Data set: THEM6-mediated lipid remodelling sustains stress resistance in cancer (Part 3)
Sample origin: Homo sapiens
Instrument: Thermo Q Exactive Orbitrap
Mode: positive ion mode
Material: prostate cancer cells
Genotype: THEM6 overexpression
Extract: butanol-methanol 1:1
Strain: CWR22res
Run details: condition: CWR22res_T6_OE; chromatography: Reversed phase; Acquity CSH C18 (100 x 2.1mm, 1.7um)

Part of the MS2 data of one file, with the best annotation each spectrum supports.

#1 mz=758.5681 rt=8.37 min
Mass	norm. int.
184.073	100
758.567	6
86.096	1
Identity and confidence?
Likely formula C42H80NO8P ([M+H]+, ion C42H81NO8P+). Class: Glycerophospholipids.
Fragment ions: m/z 758.567 C42H81NO8P+ (precursor) | m/z 184.073 C5H15NO4P+

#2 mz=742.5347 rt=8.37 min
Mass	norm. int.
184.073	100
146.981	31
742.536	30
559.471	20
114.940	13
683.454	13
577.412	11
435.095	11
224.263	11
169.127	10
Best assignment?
Composition C39H78NNaO8P+; not identified further. Class: Glycerophospholipids. This ion alone may not settle the call.
Fragment ions: m/z 742.536 C39H78NNaO8P+ (precursor) | m/z 559.471 C36H63O4+ | m/z 146.981 C2H5NaO4P+

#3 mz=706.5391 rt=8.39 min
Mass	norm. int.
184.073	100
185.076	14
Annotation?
Lipid PC 30:0 (C38H76NO8P, [M+H]+); chains and positions are not fixed.
Fragment ions: m/z 184.073 C5H15NO4P+

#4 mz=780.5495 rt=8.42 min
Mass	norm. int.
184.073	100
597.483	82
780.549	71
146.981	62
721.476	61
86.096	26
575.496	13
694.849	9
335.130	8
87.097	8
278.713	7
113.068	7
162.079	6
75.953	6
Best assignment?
Composition C42H80NNaO8P+; not identified further. Class: Glycerophospholipids.
Fragment ions: m/z 780.549 C42H80NNaO8P+ (precursor) | m/z 721.476 C39H71NaO8P+ (C3H9N lost) | m/z 575.496 C35H68NaO4+ | m/z 146.981 C2H5NaO4P+ | m/z 86.096 C5H12N+

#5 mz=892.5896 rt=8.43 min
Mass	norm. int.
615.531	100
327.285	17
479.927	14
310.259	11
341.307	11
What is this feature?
phosphatidylinositol; PI 37:3; C46H83O13P; [M+NH4]+.
Fragment ions: m/z 615.531 C40H71O4+ | m/z 341.307 C24H39N+•

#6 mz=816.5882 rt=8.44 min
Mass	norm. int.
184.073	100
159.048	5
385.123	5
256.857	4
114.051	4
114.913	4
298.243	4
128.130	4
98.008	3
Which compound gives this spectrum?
[M+H]+ of PC O-40:8, C48H82NO7P (rule-based lipid annotation).
Fragment ions: m/z 184.073 C5H15NO4P+

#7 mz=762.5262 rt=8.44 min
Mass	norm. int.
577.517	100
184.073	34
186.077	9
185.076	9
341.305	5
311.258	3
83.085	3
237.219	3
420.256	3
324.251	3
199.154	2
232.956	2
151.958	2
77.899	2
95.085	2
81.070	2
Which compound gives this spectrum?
Level 3: PS 34:1 | C40H76NO10P | [M+H]+. Only the total of carbons and double bonds is known.
Fragment ions: m/z 577.517 C37H69O4+ | m/z 341.305 C21H41O3+

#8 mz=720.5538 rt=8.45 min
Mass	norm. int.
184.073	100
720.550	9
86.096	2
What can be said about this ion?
Composition C39H79NO8P+; not identified further. Class: Glycerophospholipids.
Fragment ions: m/z 720.550 C39H79NO8P+ (precursor) | m/z 184.073 C5H15NO4P+
